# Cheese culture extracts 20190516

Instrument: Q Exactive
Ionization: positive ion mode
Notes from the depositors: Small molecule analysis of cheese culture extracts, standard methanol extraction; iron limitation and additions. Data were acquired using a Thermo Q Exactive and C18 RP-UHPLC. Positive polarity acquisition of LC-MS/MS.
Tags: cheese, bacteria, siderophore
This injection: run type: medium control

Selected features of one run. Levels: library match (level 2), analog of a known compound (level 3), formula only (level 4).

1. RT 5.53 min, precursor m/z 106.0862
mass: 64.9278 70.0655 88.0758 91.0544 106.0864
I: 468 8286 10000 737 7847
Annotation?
Composition C4H12NO2+; not identified further. Likely class: Organonitrogen compounds.
Peaks:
  70.0655 C4H8N+ (2 H2O lost)
  88.0758 C4H10NO+ (H2O lost)
  106.0864 precursor

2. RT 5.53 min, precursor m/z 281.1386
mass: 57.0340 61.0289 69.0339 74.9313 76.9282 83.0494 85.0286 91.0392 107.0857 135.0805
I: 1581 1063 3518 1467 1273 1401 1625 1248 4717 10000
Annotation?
Composition C15H21O5+; not identified further.
Structure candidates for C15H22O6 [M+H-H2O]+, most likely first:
  Cc1ccc(C2OC(CO)C(O)C(C(O)CO)O2)cc1C (0.27)
  Cc1ccc(C2OCC(O)C(C(O)C(O)CO)O2)cc1C (0.09)
  Cc1ccc(C2OCC(O)C(C(O)C(O)CO)O2)c(C)c1 (0.07)
  none of these (0.57)
Peaks:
  57.0340 C3H5O+
  61.0289 C2H5O2+
  69.0339 C4H5O+
  83.0494 C5H7O+
  85.0286 C4H5O2+
  91.0392 C3H7O3+
  107.0857 C8H11+
  135.0805 C9H11O+

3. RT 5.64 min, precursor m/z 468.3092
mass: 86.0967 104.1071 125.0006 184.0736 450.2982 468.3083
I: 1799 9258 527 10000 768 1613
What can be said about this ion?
lysophosphatidylcholine; LPC 14:0; C22H46NO7P; [M+H]+.
Peaks:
  86.0967 C5H12N+
  104.1071 C5H14NO+
  125.0006 C2H6O4P+
  184.0736 C5H15NO4P+
  450.2982 C22H45NO6P+ (H2O lost)
  468.3083 precursor

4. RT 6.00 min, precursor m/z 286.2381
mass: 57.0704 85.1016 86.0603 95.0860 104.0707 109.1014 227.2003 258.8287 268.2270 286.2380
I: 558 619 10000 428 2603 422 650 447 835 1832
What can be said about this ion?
C16H32NO3+; most likely C16H31NO3 as [M+H]+. No structure assigned.
Peaks:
  57.0704 C4H9+
  85.1016 C6H13+
  86.0603 C4H8NO+
  95.0860 C7H11+
  104.0707 C4H10NO2+
  109.1014 C8H13+
  227.2003 C14H27O2+ (C2H5NO lost)
  268.2270 C16H30NO2+ (H2O lost)
  286.2380 precursor

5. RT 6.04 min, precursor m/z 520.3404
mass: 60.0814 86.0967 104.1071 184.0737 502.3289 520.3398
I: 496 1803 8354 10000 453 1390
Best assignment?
LPC 18:2, C26H50NO7P, [M+H]+; lysophosphatidylcholine by its class-specific fragments.
Peaks:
  60.0814 C3H10N+
  86.0967 C5H12N+
  104.1071 C5H14NO+
  184.0737 C5H15NO4P+
  502.3289 C26H49NO6P+ (H2O lost)
  520.3398 precursor

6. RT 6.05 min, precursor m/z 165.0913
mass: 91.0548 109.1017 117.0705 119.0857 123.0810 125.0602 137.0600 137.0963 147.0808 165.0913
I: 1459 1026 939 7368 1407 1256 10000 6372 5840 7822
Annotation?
Composition C10H13O2+; not identified further.
Peaks:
  91.0548 C7H7+ (C3H6O2 lost)
  109.1017 C8H13+ (C2O2 lost)
  117.0705 C9H9+ (CH4O2 lost)
  119.0857 C9H11+ (CH2O2 lost)
  123.0810 C8H11O+ (C2H2O lost)
  125.0602 C7H9O2+ (C3H4 lost)
  137.0600 C8H9O2+ (C2H4 lost)
  137.0963 C9H13O+ (CO lost)
  147.0808 C10H11O+ (H2O lost)
  165.0913 precursor

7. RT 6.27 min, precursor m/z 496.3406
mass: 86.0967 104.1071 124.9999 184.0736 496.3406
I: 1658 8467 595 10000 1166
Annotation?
lysophosphatidylcholine; LPC 16:0; C24H50NO7P; [M+H]+.
Peaks:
  86.0967 C5H12N+
  104.1071 C5H14NO+
  124.9999 C2H6O4P+
  184.0736 C5H15NO4P+
  496.3406 precursor

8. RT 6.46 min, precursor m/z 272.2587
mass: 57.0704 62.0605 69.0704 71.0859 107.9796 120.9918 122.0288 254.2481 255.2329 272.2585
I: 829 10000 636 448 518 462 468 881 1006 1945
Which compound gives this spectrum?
NAE 14:0, C16H33NO2, [M+H]+; N-acylethanolamine by its class-specific fragments.
Peaks:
  57.0704 C4H9+
  62.0605 C2H8NO+
  69.0704 C5H9+
  71.0859 C5H11+
  254.2481 C16H32NO+ (H2O lost)
  255.2329 C16H31O2+ (NH3 lost)
  272.2585 precursor

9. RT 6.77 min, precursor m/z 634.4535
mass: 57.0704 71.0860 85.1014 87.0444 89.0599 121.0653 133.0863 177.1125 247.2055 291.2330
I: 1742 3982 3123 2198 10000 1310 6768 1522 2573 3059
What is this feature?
Neutral formula C33H60O10 ([M+NH4]+); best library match Nonoxynol-9, SMILES CCCCCCCCCc1ccc(OCCOCCOCCOCCOCCOCCOCCOCCOCCO)cc1. (Benzenoids / Phenol ethers).
Peaks:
  57.0704 C4H9+ (piece *CCCC)
  71.0860 C5H11+ (piece *CCCCC)
  85.1014 C6H13+ (piece *CCCCCC)
  87.0444 C4H7O2+
  89.0599 C4H9O2+ (piece *CCOCCO)
  121.0653 C8H9O+
  133.0863 C6H13O3+ (piece *CCOCCOCCO)
  177.1125 C8H17O4+ (piece *CCOCCOCCOCCO)
  247.2055 C17H27O+ (piece *CCOc1ccc(CCCCCCCCC)cc1)
  291.2330 C19H31O2+ (piece *CCOCCOc1ccc(CCCCCCCCC)cc1)

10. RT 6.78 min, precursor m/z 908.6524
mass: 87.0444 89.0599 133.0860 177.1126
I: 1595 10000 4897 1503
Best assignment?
C44H94NO17+; most likely C44H90O17 as [M+NH4]+. No structure assigned. Likely class: Organooxygen compounds.
Structure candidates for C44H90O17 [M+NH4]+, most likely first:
  CCCCCCCCCCCCOCCOCCOCCOCCOCCOCCOCCOCCOCCOCCOCCOCCOCCOCCOCCOCCO (0.30)
  none of these (0.70)
Peaks:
  87.0444 C4H7O2+
  89.0599 C4H9O2+
  133.0860 C6H13O3+
  177.1126 C8H17O4+

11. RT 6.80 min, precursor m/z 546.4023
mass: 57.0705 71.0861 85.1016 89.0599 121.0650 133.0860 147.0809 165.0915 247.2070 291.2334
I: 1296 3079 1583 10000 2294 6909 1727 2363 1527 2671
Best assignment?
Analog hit: Nonoxynol-9 | CCCCCCCCCc1ccc(OCCOCCOCCOCCOCCOCCOCCOCCOCCO)cc1 | [M+NH4]+ | delta -88.0524 | -C4H8O2. Ion C29H56NO8+, neutral C29H52O8. The link is tentative.
Peaks:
  57.0705 C4H9+
  71.0861 C5H11+
  85.1016 C6H13+
  121.0650 C8H9O+
  147.0809 C10H11O+
  165.0915 C10H13O2+

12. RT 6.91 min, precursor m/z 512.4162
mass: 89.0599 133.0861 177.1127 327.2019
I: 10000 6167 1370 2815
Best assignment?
C26H58NO8+; most likely C26H54O8 as [M+NH4]+. No structure assigned. Likely class: Organooxygen compounds.
Structure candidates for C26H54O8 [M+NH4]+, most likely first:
  Dodecylheptaglycol, CCCCCCCCCCCCOCCOCCOCCOCCOCCOCCOCCO (0.30)
  CCCCCCCCCCC(C)OCCOCCOCCOCCOCCOCCOCCO (in silico) (0.05)
  none of these (0.65)
Peaks:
  89.0599 C4H9O2+
  133.0861 C6H13O3+
  177.1127 C8H17O4+
  327.2019 C14H31O8+

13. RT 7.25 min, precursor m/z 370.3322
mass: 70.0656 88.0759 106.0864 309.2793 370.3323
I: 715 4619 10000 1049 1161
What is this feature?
Level 3: C22H43NO3 | [M+H]+ | FA 18:1 amide of diethanolamine or isomer. Belongs to N-acyl amide.
Peaks:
  70.0656 C4H8N+
  88.0759 C4H10NO+
  106.0864 C4H12NO2+
  309.2793 C20H37O2+ (C2H7NO lost)
  370.3323 precursor

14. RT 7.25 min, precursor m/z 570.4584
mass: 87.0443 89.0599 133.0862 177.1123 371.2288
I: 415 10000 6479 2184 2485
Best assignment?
C29H64NO9+; most likely C29H60O9 as [M+NH4]+. No structure assigned. Likely class: Organooxygen compounds.
Structure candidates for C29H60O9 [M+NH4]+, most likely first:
  CCCCCCCCCCCC(C)OCCOCCOCCOCCOCCOCCOCCOCCO (0.26)
  CCCCCCCCCCCCCOCCOCCOCCOCCOCCOCCOCCOCCO (0.14)
  CCCCCCCCCCC(CC)OCCOCCOCCOCCOCCOCCOCCOCCO (in silico) (0.04)
  CCCCCCC(CCCCCC)OCCOCCOCCOCCOCCOCCOCCOCCO (in silico) (0.03)
  none of these (0.53)
Peaks:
  87.0443 C4H7O2+
  89.0599 C4H9O2+
  133.0862 C6H13O3+
  177.1123 C8H17O4+
  371.2288 C16H35O9+

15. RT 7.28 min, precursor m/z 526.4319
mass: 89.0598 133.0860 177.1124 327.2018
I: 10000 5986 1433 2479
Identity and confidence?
C27H60NO8+; most likely C27H56O8 as [M+NH4]+. No structure assigned. Likely class: Organooxygen compounds.
Structure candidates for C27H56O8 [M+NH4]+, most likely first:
  CCCCCCCCCCCCCOCCOCCOCCOCCOCCOCCOCCO (0.19)
  CCCCCCCCCCCC(C)OCCOCCOCCOCCOCCOCCOCCO (in silico) (0.10)
  none of these (0.71)
Peaks:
  327.2018 C14H31O8+

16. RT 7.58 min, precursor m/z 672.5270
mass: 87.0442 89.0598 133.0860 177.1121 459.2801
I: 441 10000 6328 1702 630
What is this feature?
C34H74NO11+; most likely C34H70O11 as [M+NH4]+. No structure assigned. Likely class: Organooxygen compounds.
Structure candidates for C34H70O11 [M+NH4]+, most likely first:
  CCCCCCCCCCCCCCOCCOCCOCCOCCOCCOCCOCCOCCOCCOCCO (0.28)
  CCCCCCCCCCCCC(C)OCCOCCOCCOCCOCCOCCOCCOCCOCCOCCO (in silico) (0.05)
  none of these (0.67)
Peaks:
  87.0442 C4H7O2+
  89.0598 C4H9O2+
  133.0860 C6H13O3+
  177.1121 C8H17O4+
  459.2801 C20H43O11+

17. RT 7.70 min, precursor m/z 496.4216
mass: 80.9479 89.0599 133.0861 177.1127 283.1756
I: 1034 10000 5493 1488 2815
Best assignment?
C26H58NO7+; most likely C26H54O7 as [M+NH4]+. No structure assigned. Likely class: Organooxygen compounds.
Structure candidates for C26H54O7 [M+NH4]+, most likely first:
  3,6,9,12,15,18-Hexaoxadotriacontan-1-ol, CCCCCCCCCCCCCCOCCOCCOCCOCCOCCOCCO (0.30)
  CCCCCCCCCCCCC(C)OCCOCCOCCOCCOCCOCCO (in silico) (0.07)
  none of these (0.63)
Peaks:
  283.1756 C12H27O7+

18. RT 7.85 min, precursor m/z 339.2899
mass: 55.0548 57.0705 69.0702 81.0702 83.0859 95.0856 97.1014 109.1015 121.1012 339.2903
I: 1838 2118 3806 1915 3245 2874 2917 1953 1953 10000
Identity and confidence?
C21H39O3+; most likely C21H40O4 as [M+H-H2O]+. No structure assigned. Likely class: Glycerolipids.
Peaks:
  55.0548 C4H7+
  57.0705 C4H9+
  69.0702 C5H9+
  81.0702 C6H9+
  83.0859 C6H11+
  95.0856 C7H11+
  97.1014 C7H13+
  109.1015 C8H13+
  121.1012 C9H13+
  339.2903 precursor

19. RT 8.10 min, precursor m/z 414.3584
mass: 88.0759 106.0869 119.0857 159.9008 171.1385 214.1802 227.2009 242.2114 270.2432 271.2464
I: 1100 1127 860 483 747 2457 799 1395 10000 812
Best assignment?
Composition C24H48NO4+; not identified further. Likely class: Fatty Acyls.
Peaks:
  88.0759 C4H10NO+
  106.0869 C4H12NO2+
  119.0857 C9H11+
  171.1385 C10H19O2+
  214.1802 C12H24NO2+
  227.2009 C14H27O2+
  242.2114 C14H28NO2+
  270.2432 C16H32NO2+

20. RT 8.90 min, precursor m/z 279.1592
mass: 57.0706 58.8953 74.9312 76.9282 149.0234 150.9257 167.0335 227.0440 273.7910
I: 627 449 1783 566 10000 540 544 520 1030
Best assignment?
C16H23O4+; most likely C16H22O4 as [M+H]+. No structure assigned. Likely class: Benzene and substituted derivatives.
Structure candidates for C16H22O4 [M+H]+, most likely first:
  Diisobutyl phthalate, CC(C)COC(=O)c1ccccc1C(=O)OCC(C)C (0.30)
  Dibutyl phthalate, CCCCOC(=O)c1ccccc1C(=O)OCCCC (0.11)
  Octyl hydrogen phthalate, CCCCCCCCOC(=O)c1ccccc1C(=O)O (0.07)
  none of these (0.52)
Peaks:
  57.0706 C4H9+
  149.0234 C8H5O3+
  167.0335 C8H7O4+

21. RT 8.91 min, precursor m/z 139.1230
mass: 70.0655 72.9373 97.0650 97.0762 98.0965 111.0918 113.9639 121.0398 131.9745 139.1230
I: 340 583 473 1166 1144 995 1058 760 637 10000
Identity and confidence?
Composition C8H15N2+; not identified further.
Peaks:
  70.0655 C4H8N+ (C4H7N lost)
  97.0762 C5H9N2+ (C3H6 lost)
  98.0965 C6H12N+ (C2H3N lost)
  111.0918 C6H11N2+ (C2H4 lost)
  139.1230 precursor

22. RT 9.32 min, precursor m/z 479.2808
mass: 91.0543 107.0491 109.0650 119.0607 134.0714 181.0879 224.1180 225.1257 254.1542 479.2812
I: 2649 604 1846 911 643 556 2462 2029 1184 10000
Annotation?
Composition C31H35N4O+; not identified further.
Peaks:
  91.0543 C7H7+
  107.0491 C7H7O+
  109.0650 C7H9O+
  119.0607 C7H7N2+
  134.0714 C7H8N3+
  181.0879 C13H11N+•
  224.1180 C14H14N3+
  225.1257 C14H15N3+•
  254.1542 C17H20NO+
  479.2812 precursor

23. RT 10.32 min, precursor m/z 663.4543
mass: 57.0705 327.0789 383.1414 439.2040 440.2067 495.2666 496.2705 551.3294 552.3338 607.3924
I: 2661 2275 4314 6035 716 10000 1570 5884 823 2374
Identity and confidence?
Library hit: Tris(2,4-di-tert-butylphenyl)phosphate; C42H63O4P; [M+H]+; CC(C)(C)c1ccc(OP(=O)(Oc2ccc(C(C)(C)C)cc2C(C)(C)C)Oc2ccc(C(C)(C)C)cc2C(C)(C)C)c(C(C)(C)C)c1. Belongs to Organic phosphoric acids and derivatives.
Peaks:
  327.0789 C18H16O4P+
  383.1414 C22H24O4P+
  439.2040 C26H32O4P+
  495.2666 C30H40O4P+
  551.3294 C34H48O4P+
  607.3924 C38H56O4P+ (C4H8 lost)

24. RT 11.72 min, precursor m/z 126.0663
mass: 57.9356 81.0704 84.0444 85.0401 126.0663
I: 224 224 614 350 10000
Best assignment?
Composition C5H8N3O+; not identified further.
Peaks:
  84.0444 C4H6NO+ (CH2N2 lost)
  85.0401 C3H5N2O+ (C2H3N lost)
  126.0663 precursor
